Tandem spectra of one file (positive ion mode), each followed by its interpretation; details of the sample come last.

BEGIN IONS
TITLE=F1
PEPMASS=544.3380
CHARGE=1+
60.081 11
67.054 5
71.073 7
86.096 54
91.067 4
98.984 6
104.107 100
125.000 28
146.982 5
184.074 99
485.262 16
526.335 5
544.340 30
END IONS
Ion formula C26H52NNaO7P+; adduct and structure open. Likely class: Glycerophospholipids. This ion alone may not settle the call. Confidence 0.97. Retention 7.7 min.
Fragment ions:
- 60.081: C3H10N+
- 67.054: C5H7+
- 86.096: C5H12N+
- 104.107: C5H14NO+
- 146.982: C2H5NaO4P+
- 485.262: C23H43NaO7P+ loss of C3H9N
- 544.340: precursor

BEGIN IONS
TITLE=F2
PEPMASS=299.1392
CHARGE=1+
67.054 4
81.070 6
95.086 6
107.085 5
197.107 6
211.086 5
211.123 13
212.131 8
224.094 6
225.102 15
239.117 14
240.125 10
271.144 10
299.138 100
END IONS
Ion formula C17H19N2O3+; adduct and structure open. Confidence 0.99. Retention 5.3 min.
Fragment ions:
- 67.054: C5H7+
- 81.070: C6H9+
- 95.086: C7H11+
- 107.085: C8H11+
- 197.107: C13H13N2+
- 211.086: C13H11N2O+ loss of C4H8O2
- 211.123: C14H15N2+ loss of C3H4O3
- 212.131: C14H16N2+•
- 224.094: C14H12N2O+•
- 225.102: C14H13N2O+ loss of C3H6O2
- 239.117: C15H15N2O+ loss of C2H4O2
- 240.125: C15H16N2O+•
- 271.144: C16H19N2O2+ loss of CO
- 299.138: precursor

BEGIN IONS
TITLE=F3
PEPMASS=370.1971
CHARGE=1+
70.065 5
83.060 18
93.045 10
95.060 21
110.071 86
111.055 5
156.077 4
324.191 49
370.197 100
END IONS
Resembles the [M+H]+ spectrum of a known compound (O=C(O)C(Cc1cnc[nH]1)NC1CCCC1, m/z 224.1394); the precursor differs by +C6H10O4. So [M+H]+ of C17H27N3O6. The formula is firmer than the structure. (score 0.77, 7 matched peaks). Retention 3.4 min.
Fragment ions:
- 83.060: C4H7N2+
- 95.060: C5H7N2+
- 110.071: C5H8N3+
- 156.077: C6H10N3O2+
- 324.191: C16H26N3O4+ loss of CH2O2
- 370.197: precursor

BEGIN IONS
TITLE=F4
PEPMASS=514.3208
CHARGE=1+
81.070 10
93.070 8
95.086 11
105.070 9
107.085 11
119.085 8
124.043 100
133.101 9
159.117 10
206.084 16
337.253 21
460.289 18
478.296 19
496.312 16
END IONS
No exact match. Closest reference: (((3a,7a,22S)-3,7,22-trihydroxy-24-oxocholan-24-yl)amino)ethanesulfonic acid, CC(CC(O)C(=O)NCCS(=O)(=O)O)C1CCC2C3C(O)CC4CC(O)CCC4(C)C3CCC12C ([M+H]+ 516.2990), shifted by -1.9793 (+CH2 -O). Likely C27H47NO6S, observed as [M+H]+. The scaffold is a hypothesis. Retention 5.3 min.
Fragment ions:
- 81.070: C6H9+
- 93.070: C7H9+
- 95.086: C7H11+
- 105.070: C8H9+
- 107.085: C8H11+
- 119.085: C9H11+
- 124.043: C3H10NO2S+
- 133.101: C10H13+
- 159.117: C12H15+
- 206.084: C8H16NO3S+
- 337.253: C24H33O+

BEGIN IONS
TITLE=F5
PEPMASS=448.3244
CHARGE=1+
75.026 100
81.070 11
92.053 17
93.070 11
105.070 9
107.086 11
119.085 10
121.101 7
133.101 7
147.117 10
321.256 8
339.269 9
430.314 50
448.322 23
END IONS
Best ion formula, uncertain: C27H46NO2S+. Confidence 0.55. Retention 6.5 min.
Fragment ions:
- 75.026: C3H7S+
- 81.070: C6H9+
- 92.053: C3H10NS+
- 93.070: C7H9+
- 105.070: C8H9+
- 107.086: C8H11+
- 119.085: C9H11+
- 121.101: C9H13+
- 133.101: C10H13+
- 147.117: C11H15+
- 339.269: C24H35O+
- 430.314: C27H44NOS+ loss of H2O
- 448.322: precursor
Possible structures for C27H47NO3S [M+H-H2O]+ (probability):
- CSCCNC(=O)CCC(C)C1CCC2C3C(O)CC4CC(O)CCC4(C)C3CCC12C, p=0.41
- other, p=0.59

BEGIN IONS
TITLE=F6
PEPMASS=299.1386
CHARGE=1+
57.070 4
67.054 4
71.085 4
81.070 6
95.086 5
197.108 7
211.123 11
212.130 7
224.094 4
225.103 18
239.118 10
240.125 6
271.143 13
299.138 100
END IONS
C17H19N2O3+; most likely C17H18N2O3 as [M+H]+. No structure assigned. Confidence 0.93. Retention 5.8 min.
Fragment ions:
- 57.070: C4H9+
- 67.054: C5H7+
- 71.085: C5H11+
- 81.070: C6H9+
- 95.086: C7H11+
- 197.108: C13H13N2+
- 211.123: C14H15N2+ loss of C3H4O3
- 212.130: C14H16N2+•
- 224.094: C14H12N2O+•
- 225.103: C14H13N2O+ loss of C3H6O2
- 239.118: C15H15N2O+ loss of C2H4O2
- 240.125: C15H16N2O+•
- 271.143: C16H19N2O2+ loss of CO
- 299.138: precursor

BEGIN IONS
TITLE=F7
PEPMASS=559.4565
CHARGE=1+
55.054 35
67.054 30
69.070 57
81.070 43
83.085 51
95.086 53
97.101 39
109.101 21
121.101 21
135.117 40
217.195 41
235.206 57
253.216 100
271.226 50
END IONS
Best formula C32H62O7 as [M+H]+; not identified further. Retention 7.2 min.
Fragment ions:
- 55.054: C4H7+
- 67.054: C5H7+
- 69.070: C5H9+
- 81.070: C6H9+
- 83.085: C6H11+
- 95.086: C7H11+
- 97.101: C7H13+
- 109.101: C8H13+
- 121.101: C9H13+
- 135.117: C10H15+
- 217.195: C16H25+
- 235.206: C16H27O+
- 253.216: C16H29O2+
- 271.226: C16H31O3+

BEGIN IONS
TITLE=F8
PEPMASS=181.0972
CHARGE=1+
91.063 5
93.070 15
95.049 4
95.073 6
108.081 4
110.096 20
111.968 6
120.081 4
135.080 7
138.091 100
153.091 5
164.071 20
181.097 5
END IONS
Ion formula C9H13N2O2+; adduct and structure open. Confidence 1.00. Retention 2.8 min.
Fragment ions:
- 93.070: C7H9+ loss of C2H4N2O2
- 95.049: C6H7O+ loss of C3H6N2O
- 108.081: C7H10N+ loss of C2H3NO2
- 110.096: C7H12N+ loss of C2HNO2
- 120.081: C8H10N+ loss of CH3NO2
- 138.091: C8H12NO+ loss of HNCO
- 164.071: C9H10NO2+ loss of NH3
- 181.097: precursor

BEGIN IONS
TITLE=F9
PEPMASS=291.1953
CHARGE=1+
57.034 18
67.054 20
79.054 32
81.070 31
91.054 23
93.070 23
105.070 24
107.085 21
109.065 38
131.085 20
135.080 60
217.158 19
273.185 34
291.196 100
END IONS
Level 3: related to the [M+H-H2O]+ ion of 12,15-dihydroxy-7-methyl-8-oxabicyclo[11.3.0]hexadeca-2,10-dien-9-one, CC1CCCC=CC2CC(O)CC2C(O)C=CC(=O)O1, with +C2H4 (+28.0313 Da). That gives C18H27O3+. The formula is firmer than the structure. Retention 4.3 min.
Fragment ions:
- 67.054: C5H7+
- 79.054: C6H7+
- 81.070: C6H9+
- 91.054: C7H7+
- 93.070: C7H9+
- 105.070: C8H9+
- 107.085: C8H11+
- 109.065: C7H9O+
- 131.085: C10H11+
- 135.080: C9H11O+
- 217.158: C15H21O+ loss of C3H6O2
- 273.185: C18H25O2+ loss of H2O
- 291.196: precursor

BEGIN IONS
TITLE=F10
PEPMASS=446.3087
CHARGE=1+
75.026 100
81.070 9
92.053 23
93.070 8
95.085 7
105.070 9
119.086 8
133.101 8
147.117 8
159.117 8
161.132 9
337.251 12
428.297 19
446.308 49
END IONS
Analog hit: Met-bMCA | CSCCC(NC(=O)CCC(C)C1CCC2C3C(O)C(O)C4CC(O)CCC4(C)C3CCC12C)C(=O)O | [M+H-2H2O]+ | delta -58.0055 | -C2H2O2. Ion formula C27H44NO2S+. The link is tentative. Retention 5.8 min.
Fragment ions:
- 75.026: C3H7S+
- 81.070: C6H9+
- 92.053: C3H10NS+
- 95.085: C7H11+
- 105.070: C8H9+
- 119.086: C9H11+
- 133.101: C10H13+
- 147.117: C11H15+
- 159.117: C12H15+
- 161.132: C12H17+
- 337.251: C24H33O+
- 428.297: C27H42NOS+ loss of H2O
- 446.308: precursor

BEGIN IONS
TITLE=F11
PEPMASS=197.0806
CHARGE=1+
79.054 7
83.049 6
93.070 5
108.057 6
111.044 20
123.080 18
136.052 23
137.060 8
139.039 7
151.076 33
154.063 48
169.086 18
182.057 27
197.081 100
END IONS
Ion formula C10H13O4+; adduct and structure open. Confidence 1.00. Retention 8.3 min.
Fragment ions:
- 79.054: C6H7+
- 83.049: C5H7O+
- 93.070: C7H9+
- 108.057: C7H8O+•
- 111.044: C6H7O2+ loss of C4H6O2
- 123.080: C8H11O+ loss of C2H2O3
- 136.052: C8H8O2+•
- 137.060: C8H9O2+ loss of C2H4O2
- 139.039: C7H7O3+ loss of C3H6O
- 151.076: C9H11O2+ loss of CH2O2
- 154.063: C8H10O3+•
- 169.086: C9H13O3+ loss of CO
- 182.057: C9H10O4+•
- 197.081: precursor

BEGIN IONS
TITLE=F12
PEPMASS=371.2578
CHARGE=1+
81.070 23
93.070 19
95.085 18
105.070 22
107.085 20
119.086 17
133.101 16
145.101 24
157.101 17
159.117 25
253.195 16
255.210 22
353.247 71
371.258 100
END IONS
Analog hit: Resibufogenin | CC12CCC(O)CC1CCC1C2CCC2(C)C(c3ccc(=O)oc3)CC3OC312 | [M+H]+ | delta -13.9793 | +H2 -O. Likely C24H34O3, observed as [M+H]+. Likely change: a carbonyl reduced to CH2. Treat the relationship as a lead only. Retention 5.4 min.
Fragment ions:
- 81.070: C6H9+
- 93.070: C7H9+
- 95.085: C7H11+
- 105.070: C8H9+
- 107.085: C8H11+
- 119.086: C9H11+
- 133.101: C10H13+
- 145.101: C11H13+
- 157.101: C12H13+
- 159.117: C12H15+
- 253.195: C19H25+
- 255.210: C19H27+
- 353.247: C24H33O2+ loss of H2O
- 371.258: precursor

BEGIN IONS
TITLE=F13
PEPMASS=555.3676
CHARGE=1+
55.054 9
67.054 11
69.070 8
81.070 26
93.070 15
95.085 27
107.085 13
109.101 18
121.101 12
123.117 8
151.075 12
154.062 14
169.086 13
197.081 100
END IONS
Ion formula C34H51O6+; adduct and structure open. Likely class: Prenol lipids. Confidence 0.93. Retention 9.0 min.
Fragment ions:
- 55.054: C4H7+
- 67.054: C5H7+
- 69.070: C5H9+
- 81.070: C6H9+
- 93.070: C7H9+
- 95.085: C7H11+
- 107.085: C8H11+
- 109.101: C8H13+
- 121.101: C9H13+
- 123.117: C9H15+
- 151.075: C9H11O2+
- 154.062: C8H10O3+•
- 169.086: C9H13O3+
- 197.081: C10H13O4+

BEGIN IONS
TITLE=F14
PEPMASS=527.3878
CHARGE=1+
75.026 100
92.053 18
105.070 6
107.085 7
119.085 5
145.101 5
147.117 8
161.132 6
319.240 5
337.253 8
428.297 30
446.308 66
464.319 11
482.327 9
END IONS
Best ion formula, uncertain: C29H55N2O4S+. Likely class: Steroids and steroid derivatives. Confidence 0.76. Retention 5.9 min.
Fragment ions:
- 75.026: C3H7S+
- 92.053: C3H10NS+
- 105.070: C8H9+
- 107.085: C8H11+
- 119.085: C9H11+
- 145.101: C11H13+
- 147.117: C11H15+
- 161.132: C12H17+
- 337.253: C16H37N2O3S+
- 428.297: C27H42NOS+ loss of C2H13NO3
- 446.308: C27H44NO2S+ loss of C2H11NO2
- 464.319: C27H46NO3S+ loss of C2H9NO

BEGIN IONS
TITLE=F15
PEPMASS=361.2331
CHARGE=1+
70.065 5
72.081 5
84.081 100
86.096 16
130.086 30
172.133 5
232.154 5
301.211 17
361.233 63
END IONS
C17H33N2O6+; most likely C17H32N2O6 as [M+H]+. No structure assigned. Likely class: Carboxylic acids and derivatives. Confidence 0.92. Retention 3.3 min.
Fragment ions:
- 70.065: C4H8N+
- 72.081: C4H10N+
- 84.081: C5H10N+
- 86.096: C5H12N+
- 130.086: C6H12NO2+
- 172.133: C9H18NO2+
- 232.154: C11H22NO4+
- 301.211: C15H29N2O4+ loss of C2H4O2
- 361.233: precursor

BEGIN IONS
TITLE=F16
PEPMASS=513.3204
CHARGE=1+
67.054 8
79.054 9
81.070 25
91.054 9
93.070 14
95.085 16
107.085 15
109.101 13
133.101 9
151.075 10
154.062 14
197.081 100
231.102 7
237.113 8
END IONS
Best ion formula, uncertain: C31H45O6+. Confidence 0.69. Retention 8.5 min.
Fragment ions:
- 67.054: C5H7+
- 79.054: C6H7+
- 81.070: C6H9+
- 91.054: C7H7+
- 93.070: C7H9+
- 95.085: C7H11+
- 107.085: C8H11+
- 109.101: C8H13+
- 133.101: C10H13+
- 151.075: C9H11O2+
- 154.062: C8H10O3+•
- 197.081: C10H13O4+
- 231.102: C14H15O3+
- 237.113: C13H17O4+

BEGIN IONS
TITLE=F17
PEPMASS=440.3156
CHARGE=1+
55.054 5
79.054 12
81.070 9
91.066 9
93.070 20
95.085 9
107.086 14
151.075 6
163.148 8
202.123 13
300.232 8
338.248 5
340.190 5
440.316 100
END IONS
Ion formula C28H42NO3+; adduct and structure open. Confidence 0.97. Retention 8.7 min.
Fragment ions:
- 55.054: C4H7+
- 79.054: C6H7+
- 81.070: C6H9+
- 93.070: C7H9+
- 95.085: C7H11+
- 107.086: C8H11+
- 151.075: C9H11O2+
- 163.148: C12H19+
- 202.123: C13H16NO+
- 300.232: C20H30NO+
- 338.248: C23H32NO+
- 340.190: C21H26NO3+
- 440.316: precursor

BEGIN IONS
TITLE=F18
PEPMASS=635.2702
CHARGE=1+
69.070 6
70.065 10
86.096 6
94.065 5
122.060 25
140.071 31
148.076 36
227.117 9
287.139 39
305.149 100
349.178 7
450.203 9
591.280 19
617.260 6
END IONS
C33H39N4O9+; most likely C33H38N4O9 as [M+H]+. No structure assigned. Likely class: Tetrapyrroles and derivatives. Confidence 0.95. Retention 4.4 min.
Fragment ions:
- 69.070: C5H9+
- 70.065: C4H8N+
- 86.096: C5H12N+
- 94.065: C6H8N+
- 122.060: C7H8NO+
- 140.071: C7H10NO2+
- 148.076: C9H10NO+
- 227.117: C14H15N2O+
- 287.139: C16H19N2O3+
- 305.149: C16H21N2O4+
- 450.203: C25H28N3O5+
- 591.280: C32H39N4O7+ loss of CO2
- 617.260: C33H37N4O8+ loss of H2O

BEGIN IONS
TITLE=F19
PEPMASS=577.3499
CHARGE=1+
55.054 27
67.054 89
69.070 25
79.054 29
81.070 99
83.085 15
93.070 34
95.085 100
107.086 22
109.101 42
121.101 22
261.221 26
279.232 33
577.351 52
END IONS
Ion formula C34H50NaO6+; adduct and structure open. This ion alone may not settle the call. Confidence 0.91. Retention 9.0 min.
Fragment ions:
- 55.054: C4H7+
- 67.054: C5H7+
- 69.070: C5H9+
- 79.054: C6H7+
- 81.070: C6H9+
- 83.085: C6H11+
- 93.070: C7H9+
- 95.085: C7H11+
- 107.086: C8H11+
- 109.101: C8H13+
- 121.101: C9H13+
- 261.221: C18H29O+
- 279.232: C18H31O2+
- 577.351: precursor

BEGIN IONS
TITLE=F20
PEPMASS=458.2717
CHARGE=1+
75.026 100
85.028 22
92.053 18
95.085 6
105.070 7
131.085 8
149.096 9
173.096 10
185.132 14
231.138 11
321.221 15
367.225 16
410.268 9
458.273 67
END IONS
C27H40NO3S+ fits the precursor and fragments; [M+H]+ of C27H39NO3S. Structure not assigned. Retention 6.2 min.
Fragment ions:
- 75.026: C3H7S+
- 85.028: C4H5O2+
- 92.053: C3H10NS+
- 95.085: C7H11+
- 105.070: C8H9+
- 131.085: C10H11+
- 149.096: C10H13O+
- 173.096: C12H13O+
- 185.132: C14H17+
- 231.138: C15H19O2+
- 321.221: C23H29O+
- 410.268: C26H36NO3+ loss of CH4S
- 458.273: precursor

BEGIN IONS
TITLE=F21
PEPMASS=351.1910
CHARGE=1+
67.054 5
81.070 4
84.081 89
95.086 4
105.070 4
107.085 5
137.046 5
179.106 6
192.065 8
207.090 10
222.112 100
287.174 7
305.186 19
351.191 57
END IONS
C18H27N2O5+; most likely C18H26N2O5 as [M+H]+. No structure assigned. Confidence 0.73. Retention 4.6 min.
Fragment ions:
- 67.054: C5H7+
- 81.070: C6H9+
- 84.081: C5H10N+
- 95.086: C7H11+
- 105.070: C8H9+
- 107.085: C8H11+
- 179.106: C11H15O2+
- 192.065: C10H10NO3+
- 222.112: C12H16NO3+
- 287.174: C17H23N2O2+ loss of CH2O2 + H2O
- 305.186: C17H25N2O3+ loss of CH2O2
- 351.191: precursor

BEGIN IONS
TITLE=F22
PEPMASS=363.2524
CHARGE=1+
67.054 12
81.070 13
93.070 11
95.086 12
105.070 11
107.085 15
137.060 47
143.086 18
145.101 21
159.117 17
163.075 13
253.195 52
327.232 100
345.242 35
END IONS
Ion formula C22H35O4+; adduct and structure open. Likely class: Steroids and steroid derivatives. Confidence 0.99. Retention 5.7 min.
Fragment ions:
- 67.054: C5H7+
- 81.070: C6H9+
- 93.070: C7H9+
- 95.086: C7H11+
- 105.070: C8H9+
- 107.085: C8H11+
- 137.060: C8H9O2+
- 143.086: C11H11+
- 145.101: C11H13+
- 159.117: C12H15+
- 163.075: C10H11O2+
- 253.195: C19H25+
- 327.232: C22H31O2+ loss of 2 H2O
- 345.242: C22H33O3+ loss of H2O
Possible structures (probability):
- Bisnorcholic acid, CC(C(=O)O)C1CCC2C3C(O)CC4CC(O)CCC4(C)C3CC(O)C12C as [M+H-H2O]+, p=0.41
- Dinoravicholic acid, CC(C(=O)O)C1C(O)CC2C3C(O)CC4CC(O)CCC4(C)C3CCC21C as [M+H-H2O]+, p=0.12
- CC1C(=O)OC2CC3C4CCC5CC(O)CCC5(C)C4CC(O)C3(C)C21 as [M+H]+, p=0.04
- other, p=0.43

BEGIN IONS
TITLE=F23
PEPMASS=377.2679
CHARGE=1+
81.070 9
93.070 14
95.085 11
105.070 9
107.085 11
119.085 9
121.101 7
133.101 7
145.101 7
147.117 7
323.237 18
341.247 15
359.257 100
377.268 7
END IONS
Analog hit: aphidicolin | CC1(CO)C(O)CCC2(C)C1CCC1CC3CC12CCC3(O)CO | [M+H-H2O]+ | delta +56.0262 | +C3H4O. That gives C23H37O4+. Treat the relationship as a lead only. Retention 6.2 min.
Fragment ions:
- 81.070: C6H9+
- 93.070: C7H9+
- 95.085: C7H11+
- 105.070: C8H9+
- 107.085: C8H11+
- 119.085: C9H11+
- 121.101: C9H13+
- 133.101: C10H13+
- 145.101: C11H13+
- 147.117: C11H15+
- 323.237: C23H31O+ loss of 3 H2O
- 341.247: C23H33O2+ loss of 2 H2O
- 359.257: C23H35O3+ loss of H2O
- 377.268: precursor

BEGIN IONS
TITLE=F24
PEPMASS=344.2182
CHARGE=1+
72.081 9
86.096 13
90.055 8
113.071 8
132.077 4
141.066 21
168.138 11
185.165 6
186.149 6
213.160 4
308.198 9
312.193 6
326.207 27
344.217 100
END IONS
C16H30N3O5+; most likely C16H29N3O5 as [M+H]+. No structure assigned. Confidence 0.70. Retention 4.3 min.
Fragment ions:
- 72.081: C4H10N+
- 86.096: C5H12N+
- 90.055: C3H8NO2+
- 113.071: C5H9N2O+
- 132.077: C4H10N3O2+
- 141.066: C6H9N2O2+
- 168.138: C10H18NO+
- 185.165: C10H21N2O+
- 186.149: C10H20NO2+
- 213.160: C11H21N2O2+
- 308.198: C16H26N3O3+ loss of 2 H2O
- 312.193: C15H26N3O4+ loss of CH4O
- 326.207: C16H28N3O4+ loss of H2O
- 344.217: precursor

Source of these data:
Sample origin: Mus musculus
Instrument: Q Exactive
Study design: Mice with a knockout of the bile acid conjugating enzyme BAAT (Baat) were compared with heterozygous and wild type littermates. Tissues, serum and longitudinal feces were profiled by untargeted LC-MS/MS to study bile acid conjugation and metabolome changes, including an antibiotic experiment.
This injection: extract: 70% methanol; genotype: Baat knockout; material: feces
Project: BAAT knockout mouse metabolome
